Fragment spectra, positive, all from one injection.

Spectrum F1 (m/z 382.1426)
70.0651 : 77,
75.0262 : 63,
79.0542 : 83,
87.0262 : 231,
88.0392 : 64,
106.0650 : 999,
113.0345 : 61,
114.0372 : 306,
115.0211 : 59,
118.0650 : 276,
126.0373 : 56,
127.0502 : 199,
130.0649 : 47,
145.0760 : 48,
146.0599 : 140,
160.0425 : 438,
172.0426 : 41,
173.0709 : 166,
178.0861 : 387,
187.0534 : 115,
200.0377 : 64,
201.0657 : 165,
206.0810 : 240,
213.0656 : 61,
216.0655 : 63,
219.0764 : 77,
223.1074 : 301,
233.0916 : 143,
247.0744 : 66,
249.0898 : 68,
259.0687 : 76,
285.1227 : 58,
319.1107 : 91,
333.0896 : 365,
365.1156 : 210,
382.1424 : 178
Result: C17H24N3O5S+; most likely C17H23N3O5S as [M+H]+. No structure assigned. Confidence 0.79. RT = 4.0 min.
Chance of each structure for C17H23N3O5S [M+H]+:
  COC(=O)C(NC(=O)C(N)c1ccccc1)C1NC(C(=O)O)C(C)(C)S1 (in silico), p=0.14
  not listed, p=0.86

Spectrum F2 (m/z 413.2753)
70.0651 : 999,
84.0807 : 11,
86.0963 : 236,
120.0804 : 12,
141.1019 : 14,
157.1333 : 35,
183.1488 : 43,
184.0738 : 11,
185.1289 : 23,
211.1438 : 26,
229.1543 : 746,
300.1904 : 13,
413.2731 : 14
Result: C20H37N4O5+; most likely C20H36N4O5 as [M+H]+. No structure assigned. Confidence 0.99. RT = 4.0 min

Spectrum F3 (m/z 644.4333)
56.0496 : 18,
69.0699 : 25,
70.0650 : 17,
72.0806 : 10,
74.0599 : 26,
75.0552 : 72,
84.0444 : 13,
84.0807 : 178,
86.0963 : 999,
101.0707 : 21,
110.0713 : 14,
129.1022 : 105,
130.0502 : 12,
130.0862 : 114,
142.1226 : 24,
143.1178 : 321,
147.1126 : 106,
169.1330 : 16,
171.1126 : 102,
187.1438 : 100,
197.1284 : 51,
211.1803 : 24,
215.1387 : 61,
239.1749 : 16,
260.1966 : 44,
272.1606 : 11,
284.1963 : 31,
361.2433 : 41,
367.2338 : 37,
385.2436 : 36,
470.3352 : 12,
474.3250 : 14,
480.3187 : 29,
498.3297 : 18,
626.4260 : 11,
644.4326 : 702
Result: Fragments: 147.1126 C6H15N2O2+, 143.1178 C7H15N2O+, 130.0862 C6H12NO2+, 129.1022 C6H13N2O+, 86.0963 C5H12N+, 84.0807 C5H10N+. C30H58N7O8+; most likely C30H57N7O8 as [M+H]+. No structure assigned. Likely class: Carboxylic acids and derivatives. Confidence 0.97. RT = 4.0 min

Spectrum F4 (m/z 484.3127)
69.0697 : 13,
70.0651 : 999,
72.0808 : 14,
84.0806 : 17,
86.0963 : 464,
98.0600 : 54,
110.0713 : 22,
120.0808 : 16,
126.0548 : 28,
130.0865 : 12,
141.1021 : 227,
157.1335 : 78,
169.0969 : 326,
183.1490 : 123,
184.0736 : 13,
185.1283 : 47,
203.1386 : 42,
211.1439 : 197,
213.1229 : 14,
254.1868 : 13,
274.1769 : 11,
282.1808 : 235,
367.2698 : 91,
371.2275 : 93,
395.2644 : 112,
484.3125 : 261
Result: C23H42N5O6+; most likely C23H41N5O6 as [M+H]+. No structure assigned. Likely class: Polypeptides. Confidence 0.99. RT = 4.1 min.
Chance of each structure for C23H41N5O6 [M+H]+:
  CCC(C)C(N)C(=O)N1CCCC1C(=O)NC(C)C(=O)NC(C(=O)NC(C)C(=O)O)C(C)CC (in silico), p=0.09
  CCC(C)C(NC(=O)C(C)NC(=O)C1CCCN1C(=O)C(N)CC(C)C)C(=O)NC(C)C(=O)O (in silico), p=0.03
  not listed, p=0.88

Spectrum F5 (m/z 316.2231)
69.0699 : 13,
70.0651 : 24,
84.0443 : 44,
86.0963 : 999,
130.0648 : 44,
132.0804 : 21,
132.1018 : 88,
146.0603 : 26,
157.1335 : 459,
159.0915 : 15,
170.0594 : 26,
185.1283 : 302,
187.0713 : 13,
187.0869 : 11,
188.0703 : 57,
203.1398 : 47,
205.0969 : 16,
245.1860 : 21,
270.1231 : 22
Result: C15H30N3O4+; most likely C15H29N3O4 as [M+H]+. No structure assigned. Confidence 0.99. RT = 4.1 min.
Chance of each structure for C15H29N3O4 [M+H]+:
  Leu-Ala-Leu, CC(C)CC(N)C(=O)NC(C)C(=O)NC(CC(C)C)C(=O)O, p=0.13
  not listed, p=0.87

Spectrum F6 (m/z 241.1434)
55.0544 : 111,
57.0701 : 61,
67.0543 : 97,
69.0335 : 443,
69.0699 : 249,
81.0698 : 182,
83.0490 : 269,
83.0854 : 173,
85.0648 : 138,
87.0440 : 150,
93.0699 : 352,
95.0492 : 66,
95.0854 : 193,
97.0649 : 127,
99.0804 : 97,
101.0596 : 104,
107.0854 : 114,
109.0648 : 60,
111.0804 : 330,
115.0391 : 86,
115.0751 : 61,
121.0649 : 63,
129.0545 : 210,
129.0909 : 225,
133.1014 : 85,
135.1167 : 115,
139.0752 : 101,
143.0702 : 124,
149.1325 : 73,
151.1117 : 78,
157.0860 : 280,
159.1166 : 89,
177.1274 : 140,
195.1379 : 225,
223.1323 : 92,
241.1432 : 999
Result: C13H21O4+; most likely C13H20O4 as [M+H]+. No structure assigned. Confidence 0.90. RT = 4.1 min

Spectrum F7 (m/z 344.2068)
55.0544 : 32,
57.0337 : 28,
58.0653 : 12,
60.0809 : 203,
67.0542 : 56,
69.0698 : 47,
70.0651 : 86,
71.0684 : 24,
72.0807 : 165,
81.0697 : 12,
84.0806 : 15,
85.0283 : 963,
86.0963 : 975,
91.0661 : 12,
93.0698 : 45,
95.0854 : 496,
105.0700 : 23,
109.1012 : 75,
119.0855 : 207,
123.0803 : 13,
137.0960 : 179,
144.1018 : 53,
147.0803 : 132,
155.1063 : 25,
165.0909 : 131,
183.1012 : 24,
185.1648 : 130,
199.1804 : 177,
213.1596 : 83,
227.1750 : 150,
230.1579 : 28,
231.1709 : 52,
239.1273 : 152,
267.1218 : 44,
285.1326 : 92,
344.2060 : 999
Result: Peaks explained: 137.0960 C9H13O+, 119.0855 C9H11+, 95.0854 C7H11+, 86.0963 C5H12N+, 85.0283 C4H5O2+, 60.0809 C3H10N+. Fragments are those of a acylcarnitine. Mass fits CAR 10:2;O2, C17H29NO6, as [M+H]+. The places of the oxygens and of any double bond are not determined. RT = 4.1 min

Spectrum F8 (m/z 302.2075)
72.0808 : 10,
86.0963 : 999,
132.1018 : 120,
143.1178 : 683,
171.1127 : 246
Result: C14H28N3O4+; most likely C14H27N3O4 as [M+H]+. No structure assigned. Confidence 0.99. RT = 4.1 min.
Chance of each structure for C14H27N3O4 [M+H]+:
  Gly-Ile-Ile, CCC(C)C(NC(=O)C(NC(=O)CN)C(C)CC)C(=O)O, p=0.17
  Gly-Leu-Ile, CCC(C)C(NC(=O)C(CC(C)C)NC(=O)CN)C(=O)O, p=0.05
  Gly-Ile-Leu, CCC(C)C(NC(=O)CN)C(=O)NC(CC(C)C)C(=O)O, p=0.04
  not listed, p=0.74

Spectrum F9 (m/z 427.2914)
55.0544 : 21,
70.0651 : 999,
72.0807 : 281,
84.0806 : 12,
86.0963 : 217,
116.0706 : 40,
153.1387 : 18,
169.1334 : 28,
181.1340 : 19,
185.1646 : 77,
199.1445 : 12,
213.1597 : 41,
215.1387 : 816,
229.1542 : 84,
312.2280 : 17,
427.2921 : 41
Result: C21H39N4O5+; most likely C21H38N4O5 as [M+H]+. No structure assigned. Confidence 1.00. RT = 4.1 min.
Chance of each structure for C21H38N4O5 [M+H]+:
  CC(C)CC(NC(=O)C(N)C(C)C)C(=O)N1CCCC1C(=O)NC(C(=O)O)C(C)C, p=0.15
  CCC(C)C(NC(=O)C(N)C(C)C)C(=O)N1CCCC1C(=O)NC(C(=O)O)C(C)C (in silico), p=0.07
  not listed, p=0.78

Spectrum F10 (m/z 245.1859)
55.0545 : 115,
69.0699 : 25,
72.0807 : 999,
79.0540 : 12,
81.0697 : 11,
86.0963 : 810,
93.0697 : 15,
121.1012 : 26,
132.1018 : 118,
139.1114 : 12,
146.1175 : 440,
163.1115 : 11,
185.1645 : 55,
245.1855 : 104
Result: Fragment formulas: 86.0963 C5H12N+, 72.0807 C4H10N+. C12H25N2O3+; most likely C12H24N2O3 as [M+H]+. No structure assigned. Confidence 1.00. RT = 4.1 min

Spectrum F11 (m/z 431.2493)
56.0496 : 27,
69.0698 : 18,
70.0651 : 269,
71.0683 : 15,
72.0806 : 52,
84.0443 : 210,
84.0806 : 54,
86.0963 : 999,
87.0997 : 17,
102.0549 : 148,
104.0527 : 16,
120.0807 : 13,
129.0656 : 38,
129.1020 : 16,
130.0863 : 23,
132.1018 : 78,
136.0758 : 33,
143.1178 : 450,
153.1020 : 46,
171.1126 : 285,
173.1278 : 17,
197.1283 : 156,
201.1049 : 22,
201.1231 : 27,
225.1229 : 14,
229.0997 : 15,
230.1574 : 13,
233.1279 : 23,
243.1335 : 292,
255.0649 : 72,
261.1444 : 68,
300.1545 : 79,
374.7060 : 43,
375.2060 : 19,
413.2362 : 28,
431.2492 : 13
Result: C19H35N4O7+; most likely C19H34N4O7 as [M+H]+. No structure assigned. Confidence 0.98. RT = 4.2 min

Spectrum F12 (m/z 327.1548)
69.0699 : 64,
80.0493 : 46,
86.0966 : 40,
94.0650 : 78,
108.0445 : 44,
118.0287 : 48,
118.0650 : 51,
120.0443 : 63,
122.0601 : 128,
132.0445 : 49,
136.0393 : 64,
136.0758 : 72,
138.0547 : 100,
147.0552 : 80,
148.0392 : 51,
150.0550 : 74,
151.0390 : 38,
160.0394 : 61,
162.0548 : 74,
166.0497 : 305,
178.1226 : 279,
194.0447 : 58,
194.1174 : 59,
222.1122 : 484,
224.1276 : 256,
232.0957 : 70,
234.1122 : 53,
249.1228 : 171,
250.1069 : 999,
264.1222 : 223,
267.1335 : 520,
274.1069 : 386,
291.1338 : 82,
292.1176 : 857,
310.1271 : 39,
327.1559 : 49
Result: Assigned ions: 292.1176 C15H18NO5+, 267.1335 C13H19N2O4+, 250.1069 C13H16NO4+, 222.1122 C12H16NO3+. C15H23N2O6+; most likely C15H22N2O6 as [M+H]+. No structure assigned. Confidence 0.86. RT = 4.2 min

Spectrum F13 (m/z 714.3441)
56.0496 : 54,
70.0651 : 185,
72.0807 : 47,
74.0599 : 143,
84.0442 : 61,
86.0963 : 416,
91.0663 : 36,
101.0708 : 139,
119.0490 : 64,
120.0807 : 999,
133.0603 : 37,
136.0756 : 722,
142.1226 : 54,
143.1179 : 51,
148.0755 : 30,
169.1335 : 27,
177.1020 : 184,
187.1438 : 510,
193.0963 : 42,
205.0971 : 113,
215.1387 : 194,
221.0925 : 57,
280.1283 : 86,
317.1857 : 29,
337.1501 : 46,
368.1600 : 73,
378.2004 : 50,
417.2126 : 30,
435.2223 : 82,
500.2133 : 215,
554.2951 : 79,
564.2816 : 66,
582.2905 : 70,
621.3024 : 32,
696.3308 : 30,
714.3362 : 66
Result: C34H48N7O10+; most likely C34H47N7O10 as [M+H]+. No structure assigned. Confidence 0.98. RT = 4.2 min.
Chance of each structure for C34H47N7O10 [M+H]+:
  CC(C)CC(NC(=O)C(N)C(C)O)C(=O)NC(Cc1ccc(O)cc1)C(=O)NCC(=O)NC(Cc1ccccc1)C(=O)NC(CC(N)=O)C(=O)O (in silico), p=0.17
  not listed, p=0.83

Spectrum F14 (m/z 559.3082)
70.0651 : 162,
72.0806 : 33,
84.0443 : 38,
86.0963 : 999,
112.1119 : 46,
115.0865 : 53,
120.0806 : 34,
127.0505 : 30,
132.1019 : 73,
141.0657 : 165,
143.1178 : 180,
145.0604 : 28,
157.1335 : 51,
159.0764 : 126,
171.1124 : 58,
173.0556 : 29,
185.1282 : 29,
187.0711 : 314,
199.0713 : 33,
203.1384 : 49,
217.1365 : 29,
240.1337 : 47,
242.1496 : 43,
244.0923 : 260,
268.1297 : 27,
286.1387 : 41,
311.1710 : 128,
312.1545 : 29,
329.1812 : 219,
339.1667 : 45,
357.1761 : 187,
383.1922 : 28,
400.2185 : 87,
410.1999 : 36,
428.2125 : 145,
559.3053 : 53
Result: Main product ions: 357.1761 C15H25N4O6+, 244.0923 C9H14N3O5+, 187.0711 C7H11N2O4+, 143.1178 C7H15N2O+, 141.0657 C6H9N2O2+, 86.0963 C5H12N+. C24H43N6O9+; most likely C24H42N6O9 as [M+H]+. No structure assigned. Confidence 0.97. RT = 4.2 min

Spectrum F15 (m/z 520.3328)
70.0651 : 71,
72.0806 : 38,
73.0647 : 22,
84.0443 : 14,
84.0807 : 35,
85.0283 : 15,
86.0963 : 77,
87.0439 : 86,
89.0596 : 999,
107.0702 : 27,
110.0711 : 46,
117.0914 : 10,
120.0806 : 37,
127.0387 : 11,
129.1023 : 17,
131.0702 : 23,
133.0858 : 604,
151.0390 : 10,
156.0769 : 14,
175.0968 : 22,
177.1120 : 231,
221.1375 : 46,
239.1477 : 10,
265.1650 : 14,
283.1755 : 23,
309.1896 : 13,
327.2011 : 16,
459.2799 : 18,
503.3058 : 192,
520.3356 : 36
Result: Ion formula C22H50NO12+; adduct and structure open. Confidence 0.98. RT = 4.2 min

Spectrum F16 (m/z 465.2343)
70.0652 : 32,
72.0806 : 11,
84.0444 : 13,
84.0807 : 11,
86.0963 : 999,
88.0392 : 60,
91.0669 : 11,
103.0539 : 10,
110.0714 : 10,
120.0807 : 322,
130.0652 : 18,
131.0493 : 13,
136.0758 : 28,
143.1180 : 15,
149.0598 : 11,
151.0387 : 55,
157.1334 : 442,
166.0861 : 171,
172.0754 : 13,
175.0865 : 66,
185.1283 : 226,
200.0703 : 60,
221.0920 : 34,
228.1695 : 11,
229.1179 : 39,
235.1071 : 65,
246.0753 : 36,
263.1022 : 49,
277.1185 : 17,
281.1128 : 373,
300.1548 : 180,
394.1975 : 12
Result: C22H33N4O7+; most likely C22H32N4O7 as [M+H]+. No structure assigned. Likely class: Polypeptides. Confidence 0.99. RT = 4.2 min.
Chance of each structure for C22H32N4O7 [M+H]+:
  CC(C)CC(NC(=O)C(C)N)C(=O)NC(CC(=O)O)C(=O)NC(Cc1ccccc1)C(=O)O (in silico), p=0.14
  CCC(C)C(NC(=O)C(C)N)C(=O)NC(CC(=O)O)C(=O)NC(Cc1ccccc1)C(=O)O (in silico), p=0.03
  not listed, p=0.83

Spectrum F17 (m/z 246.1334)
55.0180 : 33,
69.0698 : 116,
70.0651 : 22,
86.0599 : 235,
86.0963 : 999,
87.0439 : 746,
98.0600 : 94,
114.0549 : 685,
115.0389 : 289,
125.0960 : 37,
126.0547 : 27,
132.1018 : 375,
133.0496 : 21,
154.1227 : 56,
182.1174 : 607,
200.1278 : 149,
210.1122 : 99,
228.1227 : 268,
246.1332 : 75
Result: Fragment formulas: 182.1174 C10H16NO2+, 114.0549 C5H8NO2+, 87.0439 C4H7O2+, 86.0963 C5H12N+. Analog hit: 2-(3-carboxypropanoylamino)-3-methylpentanoic acid | CCC(C)C(NC(=O)CCC(=O)O)C(=O)O | [M+H]+ | delta +14.0157 | +CH2. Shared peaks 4, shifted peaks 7. Ion C11H20NO5+, neutral C11H19NO5. Probably one more CH2 (methylated form or homolog); the site is not known. The link is tentative. RT = 4.2 min

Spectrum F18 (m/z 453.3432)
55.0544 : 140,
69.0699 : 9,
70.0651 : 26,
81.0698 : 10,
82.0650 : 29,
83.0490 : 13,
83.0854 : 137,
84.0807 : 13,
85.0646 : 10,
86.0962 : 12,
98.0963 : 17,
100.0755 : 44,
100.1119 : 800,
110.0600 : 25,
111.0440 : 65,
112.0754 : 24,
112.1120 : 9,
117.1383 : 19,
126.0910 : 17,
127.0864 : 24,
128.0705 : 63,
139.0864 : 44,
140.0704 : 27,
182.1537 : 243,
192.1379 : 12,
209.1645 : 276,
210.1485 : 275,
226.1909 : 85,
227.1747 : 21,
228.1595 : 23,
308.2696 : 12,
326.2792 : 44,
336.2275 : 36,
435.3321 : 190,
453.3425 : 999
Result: Ion formula C24H45N4O4+; adduct and structure open. Confidence 0.99. RT = 4.3 min

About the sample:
Source: Mus musculus
Instrument: Q Exactive
Material: cecum
Extract: 70% methanol
Title: BAAT knockout mouse metabolome
